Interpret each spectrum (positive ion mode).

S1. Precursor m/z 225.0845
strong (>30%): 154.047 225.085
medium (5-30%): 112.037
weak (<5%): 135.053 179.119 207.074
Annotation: Ion C8H14N2NaO4+, likely [M+Na]+ of C8H14N2O4; structure open. Class: Carboxylic acids and derivatives. Confidence 0.97. tR 3.5 min.
Chance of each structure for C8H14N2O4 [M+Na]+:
  Hydroxyprolyl-Alanine, CC(NC(=O)C1CC(O)CN1)C(=O)O 0.12
  2-[[(2S)-2-acetamidopropanoyl]amino]propanoic acid, CC(=O)NC(C)C(=O)NC(C)C(=O)O 0.12
  other 0.76
Peak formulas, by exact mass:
  225.085: C8H14N2NaO4+ (precursor)
  207.074: C8H12N2NaO3+ (loss of H2O)
  154.047: C5H9NNaO3+ (loss of C3H5NO)
  112.037: C3H7NNaO2+

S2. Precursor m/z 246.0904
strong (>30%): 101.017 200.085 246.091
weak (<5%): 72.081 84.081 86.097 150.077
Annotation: Ion C9H16N3O3S+, likely [M+H]+ of C9H15N3O3S; structure open. Class: Carboxylic acids and derivatives. Confidence 0.84. tR 3.6 min.
Chance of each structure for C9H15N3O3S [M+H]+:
  CC(C)C(NC(=O)C1CSC(N)=N1)C(=O)O (in silico) 0.21
  other 0.79
Peak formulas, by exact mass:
  246.091: C9H16N3O3S+ (precursor)
  200.085: C8H14N3OS+ (loss of CH2O2)
  101.017: C3H5N2S+
  84.081: C5H10N+

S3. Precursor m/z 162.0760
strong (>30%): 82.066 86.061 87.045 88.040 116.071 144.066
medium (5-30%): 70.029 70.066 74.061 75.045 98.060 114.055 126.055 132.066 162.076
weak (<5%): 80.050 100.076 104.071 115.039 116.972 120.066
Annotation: The ion is C6H12NO4+. Class: Carboxylic acids and derivatives. Confidence 1.00. tR 3.6 min.
Peak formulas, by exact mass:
  162.076: C6H12NO4+ (precursor)
  144.066: C6H10NO3+ (loss of H2O)
  132.066: C5H10NO3+ (loss of CH2O)
  126.055: C6H8NO2+ (loss of 2 H2O)
  120.066: C4H10NO3+ (loss of C2H2O)
  116.071: C5H10NO2+ (loss of CH2O2)
  114.055: C5H8NO2+ (loss of CH4O2)
  98.060: C5H8NO+ (loss of CH2O2 + H2O)
  88.040: C3H6NO2+ (loss of C3H6O2)
  87.045: C4H7O2+ (loss of C2H5NO2)
  86.061: C4H8NO+ (loss of C2H4O3)
  82.066: C5H8N+ (loss of CH4O4)
  80.050: C5H6N+ (loss of CH6O4)
  75.045: C3H7O2+ (loss of C3H5NO2)
  74.061: C3H8NO+ (loss of C3H4O3)
  70.066: C4H8N+ (loss of C2H4O4)
  70.029: C3H4NO+ (loss of C3H8O3)

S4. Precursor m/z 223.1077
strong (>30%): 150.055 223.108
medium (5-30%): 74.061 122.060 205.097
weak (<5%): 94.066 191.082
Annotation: Ion C11H15N2O3+, likely [M+H]+ of C11H14N2O3; structure open. Confidence 0.76. tR 3.9 min.
Peak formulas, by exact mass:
  223.108: C11H15N2O3+ (precursor)
  205.097: C11H13N2O2+ (loss of H2O)
  191.082: C10H11N2O2+ (loss of CH4O)
  150.055: C8H8NO2+ (loss of C3H7NO)
  122.060: C7H8NO+
  74.061: C3H8NO+

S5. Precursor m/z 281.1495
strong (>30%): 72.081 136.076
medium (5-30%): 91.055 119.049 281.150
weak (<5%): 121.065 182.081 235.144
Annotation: C14H20N2O4, seen as [M+H]+. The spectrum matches Tyrosyl-Valine, c1cc(O)ccc1CC(N)C(=O)NC(C(=O)O)C(C)C (MSI level 2). A positional isomer or stereoisomer could give the same spectrum. Belongs to Organic acids and derivatives > Carboxylic acids and derivatives. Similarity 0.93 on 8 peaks. tR 4.4 min.
Peak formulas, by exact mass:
  281.150: C14H21N2O4+ (precursor)
  235.144: C13H19N2O2+ (loss of CH2O2)
  182.081: C9H12NO3+ (loss of C5H9NO)
  136.076: C8H10NO+ tyrosine immonium
  121.065: C8H9O+
  119.049: C8H7O+
  91.055: C7H7+ benzyl/tropylium
  72.081: C4H10N+ valine immonium

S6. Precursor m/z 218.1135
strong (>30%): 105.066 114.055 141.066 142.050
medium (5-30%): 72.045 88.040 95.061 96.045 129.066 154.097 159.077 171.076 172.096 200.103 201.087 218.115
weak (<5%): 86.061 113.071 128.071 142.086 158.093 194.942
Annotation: Ion C8H16N3O4+, likely [M+H]+ of C8H15N3O4; structure open. Confidence 0.98. tR 4.5 min.
Peak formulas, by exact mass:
  218.115: C8H16N3O4+ (precursor)
  201.087: C8H13N2O4+ (loss of NH3)
  200.103: C8H14N3O3+ (loss of H2O)
  171.076: C7H11N2O3+ (loss of CH5NO)
  159.077: C6H11N2O3+ (loss of C2H5NO)
  154.097: C7H12N3O+ (loss of CH2O2 + H2O)
  142.050: C6H8NO3+ (loss of C2H8N2O)
  141.066: C6H9N2O2+ (loss of C2H7NO2)
  129.066: C5H9N2O2+ (loss of C3H7NO2)
  128.071: C6H10NO2+ (loss of C2H6N2O2)
  114.055: C5H8NO2+
  105.066: C3H9N2O2+
  96.045: C5H6NO+
  95.061: C5H7N2+
  88.040: C3H6NO2+
  72.045: C3H6NO+

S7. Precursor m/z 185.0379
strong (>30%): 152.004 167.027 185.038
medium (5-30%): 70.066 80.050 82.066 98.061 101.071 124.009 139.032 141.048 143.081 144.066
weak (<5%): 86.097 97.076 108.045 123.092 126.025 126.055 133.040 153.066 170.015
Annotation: Ion C7H9N2O2S+, likely [M+H]+ of C7H8N2O2S; structure open. Confidence 0.96. tR 4.8 min.
Chance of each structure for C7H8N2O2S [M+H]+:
  3-amino-2-methylsulfanylpyridine-4-carboxylic acid, CSc1nccc(C(=O)O)c1N 0.10
  other 0.90
Peak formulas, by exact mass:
  185.038: C7H9N2O2S+ (precursor)
  167.027: C7H7N2OS+ (loss of H2O)
  153.066: C7H9N2O2+ (loss of S)
  152.004: C6H4N2OS+•
  141.048: C6H9N2S+ (loss of CO2)
  139.032: C6H7N2S+ (loss of CH2O2)
  133.040: C7H5N2O+ (loss of H4OS)
  108.045: C6H6NO+ (loss of CH3NOS)
  98.061: C5H8NO+ (loss of C2HNOS)
  97.076: C5H9N2+ (loss of C2O2S)
  82.066: C5H8N+
  80.050: C5H6N+
  70.066: C4H8N+

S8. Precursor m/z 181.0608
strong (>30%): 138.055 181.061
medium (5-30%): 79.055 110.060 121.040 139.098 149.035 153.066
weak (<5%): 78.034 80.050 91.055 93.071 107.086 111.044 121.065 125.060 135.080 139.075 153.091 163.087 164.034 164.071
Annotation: The ion is C8H9N2O3+. Confidence 0.99. tR 5.0 min.
Peak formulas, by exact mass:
  181.061: C8H9N2O3+ (precursor)
  164.034: C8H6NO3+ (loss of NH3)
  153.066: C7H9N2O2+ (loss of CO)
  149.035: C7H5N2O2+ (loss of CH4O)
  138.055: C7H8NO2+ (loss of HNCO)
  125.060: C7H9O2+ (loss of CN2O)
  121.040: C6H5N2O+ (loss of C2H4O2)
  111.044: C6H7O2+ (loss of C2H2N2O)
  110.060: C6H8NO+ (loss of C2HNO2)
  93.071: C7H9+ (loss of CN2O3)
  91.055: C7H7+ (loss of CH2N2O3)
  80.050: C5H6N+
  79.055: C6H7+
  78.034: C5H4N+

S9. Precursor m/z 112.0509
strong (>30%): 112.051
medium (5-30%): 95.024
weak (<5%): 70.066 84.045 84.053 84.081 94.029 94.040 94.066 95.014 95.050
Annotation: Ion C4H6N3O+, likely [M+H]+ of C4H5N3O; structure open. Class: Diazines. Confidence 0.94. tR 5.1 min.
Chance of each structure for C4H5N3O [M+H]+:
  Isocytosine, Nc1nc(=O)cc[nH]1 0.21
  Cytosine, N=c1ccnc(O)[nH]1 0.08
  other 0.71
Peak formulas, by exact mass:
  112.051: C4H6N3O+ (precursor)
  95.024: C4H3N2O+ (loss of NH3)
  94.040: C4H4N3+ (loss of H2O)

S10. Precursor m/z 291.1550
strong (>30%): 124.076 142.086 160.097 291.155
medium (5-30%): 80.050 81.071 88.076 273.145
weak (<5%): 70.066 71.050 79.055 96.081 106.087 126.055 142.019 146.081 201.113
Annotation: Ion C12H23N2O6+, likely [M+H]+ of C12H22N2O6; structure open. Confidence 0.74. tR 5.2 min.
Peak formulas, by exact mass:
  291.155: C12H23N2O6+ (precursor)
  273.145: C12H21N2O5+ (loss of H2O)
  160.097: C7H14NO3+
  142.086: C7H12NO2+
  124.076: C7H10NO+
  106.087: C4H12NO2+
  88.076: C4H10NO+
  81.071: C6H9+
  80.050: C5H6N+
  70.066: C4H8N+

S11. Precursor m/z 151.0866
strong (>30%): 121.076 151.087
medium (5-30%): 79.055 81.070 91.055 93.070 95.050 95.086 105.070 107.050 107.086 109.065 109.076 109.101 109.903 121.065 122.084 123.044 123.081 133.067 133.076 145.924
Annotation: The ion is C8H11N2O+. Confidence 0.99. tR 5.3 min.
Peak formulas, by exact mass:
  151.087: C8H11N2O+ (precursor)
  133.076: C8H9N2+ (loss of H2O)
  122.084: C7H10N2+•
  121.076: C7H9N2+ (loss of CH2O)
  109.076: C6H9N2+ (loss of C2H2O)
  109.065: C7H9O+ (loss of CH2N2)
  107.050: C7H7O+ (loss of CH4N2)
  95.086: C7H11+ (loss of CN2O)
  95.050: C6H7O+ (loss of C2H4N2)
  93.070: C7H9+ (loss of CH2N2O)
  91.055: C7H7+ (loss of CH4N2O)
  81.070: C6H9+ (loss of C2H2N2O)
  79.055: C6H7+ (loss of C2H4N2O)

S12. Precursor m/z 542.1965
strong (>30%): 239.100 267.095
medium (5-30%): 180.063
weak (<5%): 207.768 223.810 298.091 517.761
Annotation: Unassigned. tR 5.5 min.

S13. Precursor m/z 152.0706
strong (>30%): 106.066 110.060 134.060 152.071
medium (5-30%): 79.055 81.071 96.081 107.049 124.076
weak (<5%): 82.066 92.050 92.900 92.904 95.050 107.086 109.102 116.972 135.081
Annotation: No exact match. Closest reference: 3,4-dihydroxyphenylglycol, OCC(O)c1ccc(O)c(O)c1 ([M+H-H2O]+ 153.0546), shifted by -0.9840 (+HN -O). That gives C8H10NO2+. The link is tentative. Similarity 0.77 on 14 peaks. tR 5.7 min.
Peak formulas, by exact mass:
  152.071: C8H10NO2+ (precursor)
  134.060: C8H8NO+ (loss of H2O)
  124.076: C7H10NO+ (loss of CO)
  110.060: C6H8NO+ (loss of C2H2O)
  107.049: C7H7O+ (loss of CH3NO)
  106.066: C7H8N+ (loss of CH2O2)
  96.081: C6H10N+ (loss of C2O2)
  95.050: C6H7O+ (loss of C2H3NO)
  92.050: C6H6N+ (loss of C2H4O2)
  82.066: C5H8N+ (loss of C3H2O2)
  81.071: C6H9+ (loss of C2HNO2)
  79.055: C6H7+ (loss of C2H3NO2)

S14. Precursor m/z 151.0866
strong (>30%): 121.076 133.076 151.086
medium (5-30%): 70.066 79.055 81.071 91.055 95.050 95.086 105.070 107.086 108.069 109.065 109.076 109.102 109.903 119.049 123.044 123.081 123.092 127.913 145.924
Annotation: The ion is C8H11N2O+. Confidence 0.99. tR 5.7 min.
Peak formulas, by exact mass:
  151.086: C8H11N2O+ (precursor)
  133.076: C8H9N2+ (loss of H2O)
  123.092: C7H11N2+ (loss of CO)
  121.076: C7H9N2+ (loss of CH2O)
  109.076: C6H9N2+ (loss of C2H2O)
  109.065: C7H9O+ (loss of CH2N2)
  108.069: C6H8N2+•
  95.086: C7H11+ (loss of CN2O)
  95.050: C6H7O+ (loss of C2H4N2)
  91.055: C7H7+ (loss of CH4N2O)
  81.071: C6H9+ (loss of C2H2N2O)
  79.055: C6H7+ (loss of C2H4N2O)
  70.066: C4H8N+ (loss of C4H3NO)

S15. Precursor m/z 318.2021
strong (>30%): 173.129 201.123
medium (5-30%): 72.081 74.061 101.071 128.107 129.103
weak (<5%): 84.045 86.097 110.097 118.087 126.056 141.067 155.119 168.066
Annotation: Ion C14H28N3O5+, likely [M+H]+ of C14H27N3O5; structure open. Class: Polypeptides. Confidence 0.96. tR 5.8 min.
Chance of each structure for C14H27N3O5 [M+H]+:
  Thr-Val-Val, CC(C)C(NC(=O)C(NC(=O)C(N)C(C)O)C(C)C)C(=O)O 0.15
  Ser-Leu-Val, CC(C)CC(NC(=O)C(N)CO)C(=O)NC(C(=O)O)C(C)C 0.03
  other 0.82
Peak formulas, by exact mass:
  201.123: C9H17N2O3+
  173.129: C8H17N2O2+
  129.103: C6H13N2O+
  128.107: C7H14NO+
  101.071: C4H9N2O+
  84.045: C4H6NO+
  74.061: C3H8NO+
  72.081: C4H10N+

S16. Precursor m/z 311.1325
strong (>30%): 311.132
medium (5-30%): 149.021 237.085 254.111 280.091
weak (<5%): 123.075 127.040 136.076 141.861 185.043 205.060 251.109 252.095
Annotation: The ion is C11H20N4NaO5+. This ion alone may not settle the call. Confidence 0.92. tR 5.8 min.
Peak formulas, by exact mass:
  311.132: C11H20N4NaO5+ (precursor)
  280.091: C10H15N3NaO5+ (loss of CH5N)
  254.111: C9H17N3NaO4+ (loss of C2H3NO)
  252.095: C9H15N3NaO4+ (loss of C2H5NO)
  237.085: C9H14N2NaO4+ (loss of C2H6N2O)
  185.043: C6H10NaO5+
  149.021: C6H6NaO3+
  136.076: C8H10NO+
  127.040: C6H7O3+

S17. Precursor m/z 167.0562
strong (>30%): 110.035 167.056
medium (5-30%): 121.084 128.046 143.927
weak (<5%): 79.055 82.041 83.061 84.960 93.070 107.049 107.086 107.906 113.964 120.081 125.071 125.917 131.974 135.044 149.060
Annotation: Ion C6H7N4O2+, likely [M+H]+ of C6H6N4O2; structure open. Confidence 0.96. tR 6.0 min.
Chance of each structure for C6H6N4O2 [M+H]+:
  1-Methylxanthine, Cn1c(=O)[nH]c2nc[nH]c2c1=O 0.48
  3-imino-5-methylpyrrolo[3,4-c]pyrazole-4,6-diol, Cn1c(O)c2c(c1O)C(=N)N=N2 0.07
  other 0.45
Peak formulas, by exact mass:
  167.056: C6H7N4O2+ (precursor)
  128.046: C4H6N3O2+ (loss of C2HN)
  110.035: C4H4N3O+ (loss of C2H3NO)
  83.061: C4H7N2+ (loss of C2N2O2)

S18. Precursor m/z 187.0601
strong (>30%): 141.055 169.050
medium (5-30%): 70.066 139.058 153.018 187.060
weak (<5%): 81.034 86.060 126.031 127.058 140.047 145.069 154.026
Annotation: Ion C8H11O5+, likely [M+H]+ of C8H10O5; structure open. Confidence 0.95. tR 6.1 min.
Peak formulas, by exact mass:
  187.060: C8H11O5+ (precursor)
  169.050: C8H9O4+ (loss of H2O)
  153.018: C7H5O4+ (loss of CH6O)
  141.055: C7H9O3+ (loss of CH2O2)

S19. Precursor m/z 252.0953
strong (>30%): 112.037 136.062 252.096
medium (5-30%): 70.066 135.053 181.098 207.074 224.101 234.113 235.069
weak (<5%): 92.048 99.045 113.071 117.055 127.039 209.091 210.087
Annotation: The ion is C9H15N3NaO4+. Class: Carboxylic acids and derivatives. This ion alone may not settle the call. Confidence 0.98. tR 6.1 min.
Peak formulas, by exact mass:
  252.096: C9H15N3NaO4+ (precursor)
  235.069: C9H12N2NaO4+ (loss of NH3)
  224.101: C8H15N3NaO3+ (loss of CO)
  207.074: C8H12N2NaO3+ (loss of CH3NO)
  181.098: C9H13N2O2+ (loss of H2NNaO2)
  135.053: C5H8N2NaO+
  127.039: C6H7O3+
  112.037: C3H7NNaO2+
  70.066: C4H8N+

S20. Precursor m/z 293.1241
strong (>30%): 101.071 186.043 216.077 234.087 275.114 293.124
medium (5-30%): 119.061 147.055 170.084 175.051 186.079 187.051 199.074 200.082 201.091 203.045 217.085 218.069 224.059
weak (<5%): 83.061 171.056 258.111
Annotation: Ion C13H17N4O4+, likely [M+H]+ of C13H16N4O4; structure open. Class: Carboxylic acids and derivatives. Confidence 0.87. tR 6.1 min.
Peak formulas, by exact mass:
  293.124: C13H17N4O4+ (precursor)
  275.114: C13H15N4O3+ (loss of H2O)
  234.087: C11H12N3O3+ (loss of C2H5NO)
  217.085: C11H11N3O2+•
  216.077: C11H10N3O2+ (loss of C2H7NO2)
  203.045: C10H7N2O3+ (loss of C3H10N2O)
  200.082: C11H10N3O+ (loss of C2H7NO3)
  199.074: C11H9N3O+•
  187.051: C10H7N2O2+
  186.043: C10H6N2O2+•
  175.051: C9H7N2O2+
  171.056: C10H7N2O+
  147.055: C8H7N2O+
  119.061: C7H7N2+
  101.071: C4H9N2O+
  83.061: C4H7N2+

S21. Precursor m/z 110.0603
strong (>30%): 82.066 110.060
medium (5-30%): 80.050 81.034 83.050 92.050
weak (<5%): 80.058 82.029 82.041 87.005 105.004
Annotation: The ion is C6H8NO+. Confidence 1.00. tR 6.2 min.
Peak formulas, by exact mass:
  110.060: C6H8NO+ (precursor)
  92.050: C6H6N+ (loss of H2O)
  83.050: C5H7O+ (loss of HCN)
  82.066: C5H8N+ (loss of CO)
  82.029: C4H4NO+ (loss of C2H4)
  81.034: C5H5O+ (loss of CH3N)
  80.050: C5H6N+ (loss of CH2O)

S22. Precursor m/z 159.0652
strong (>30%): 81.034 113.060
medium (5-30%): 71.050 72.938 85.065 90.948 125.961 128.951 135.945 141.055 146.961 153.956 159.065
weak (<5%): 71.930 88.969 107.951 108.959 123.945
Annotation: Ion C7H11O4+, likely [M+H]+ of C7H10O4; structure open. Confidence 0.97. tR 6.4 min.
Chance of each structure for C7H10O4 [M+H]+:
  3-hydroxy-4-methoxy-2-methyl-2,3-dihydropyran-6-one, COC1=CC(=O)OC(C)C1O 0.22
  COC1=CC(=O)C(O)CC1O (in silico) 0.05
  other 0.73
Peak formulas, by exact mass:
  159.065: C7H11O4+ (precursor)
  141.055: C7H9O3+ (loss of H2O)
  113.060: C6H9O2+ (loss of CH2O2)
  85.065: C5H9O+ (loss of C2H2O3)
  81.034: C5H5O+ (loss of C2H6O3)
  71.050: C4H7O+ (loss of C3H4O3)

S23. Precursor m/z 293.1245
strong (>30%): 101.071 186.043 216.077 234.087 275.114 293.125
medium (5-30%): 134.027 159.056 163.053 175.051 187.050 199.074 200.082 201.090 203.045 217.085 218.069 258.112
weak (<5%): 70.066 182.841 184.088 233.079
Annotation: Ion C13H17N4O4+, likely [M+H]+ of C13H16N4O4; structure open. Class: Carboxylic acids and derivatives. Confidence 0.86. tR 6.6 min.
Peak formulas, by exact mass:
  293.125: C13H17N4O4+ (precursor)
  275.114: C13H15N4O3+ (loss of H2O)
  234.087: C11H12N3O3+ (loss of C2H5NO)
  217.085: C11H11N3O2+•
  216.077: C11H10N3O2+ (loss of C2H7NO2)
  203.045: C10H7N2O3+ (loss of C3H10N2O)
  200.082: C11H10N3O+ (loss of C2H7NO3)
  187.050: C10H7N2O2+
  186.043: C10H6N2O2+•
  184.088: C11H10N3+
  175.051: C9H7N2O2+
  159.056: C9H7N2O+
  101.071: C4H9N2O+
  70.066: C4H8N+

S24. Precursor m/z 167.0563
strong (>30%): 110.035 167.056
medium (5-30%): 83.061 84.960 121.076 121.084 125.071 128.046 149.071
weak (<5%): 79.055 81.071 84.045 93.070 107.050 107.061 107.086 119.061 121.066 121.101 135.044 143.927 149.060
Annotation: Ion C6H7N4O2+, likely [M+H]+ of C6H6N4O2; structure open. Confidence 0.97. tR 6.9 min.
Chance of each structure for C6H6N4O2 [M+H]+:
  1-Methylxanthine, Cn1c(=O)[nH]c2nc[nH]c2c1=O 0.25
  3-imino-5-methylpyrrolo[3,4-c]pyrazole-4,6-diol, Cn1c(O)c2c(c1O)C(=N)N=N2 0.03
  other 0.72
Peak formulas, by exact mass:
  167.056: C6H7N4O2+ (precursor)
  128.046: C4H6N3O2+ (loss of C2HN)
  110.035: C4H4N3O+ (loss of C2H3NO)
  84.045: C4H6NO+ (loss of C2HN3O)
  83.061: C4H7N2+ (loss of C2N2O2)

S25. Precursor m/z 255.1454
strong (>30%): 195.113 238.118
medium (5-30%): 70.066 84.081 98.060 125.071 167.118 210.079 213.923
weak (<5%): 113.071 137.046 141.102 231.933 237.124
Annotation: Ion C11H19N4O3+, likely [M+H]+ of C11H18N4O3; structure open. Confidence 0.80. tR 7.0 min.
Chance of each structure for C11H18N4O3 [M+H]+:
  NC(=O)NCCCC1NC(=O)C2CCCN2C1=O (in silico) 0.20
  other 0.80
Peak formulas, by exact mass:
  238.118: C11H16N3O3+ (loss of NH3)
  195.113: C10H15N2O2+ (loss of CH4N2O)
  167.118: C9H15N2O+ (loss of C2H4N2O2)
  141.102: C7H13N2O+
  125.071: C6H9N2O+
  98.060: C5H8NO+
  84.081: C5H10N+
  70.066: C4H8N+

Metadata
Species: Streptomyces scabies
Acquired on: Q Exactive
Study design: Streptomyces species, including clavulanic acid producers, were grown on solid media and extracted with methanol (M) or PBS. Extracts were compared by untargeted LC-MS/MS to link metabolites to biosynthetic gene clusters. Runs include overexpression and knockout strains versus wild type, several media, environmental samples, media controls and blanks.
Sample metadata: genotype: knockout; extract: methanol; medium: OBA
Study: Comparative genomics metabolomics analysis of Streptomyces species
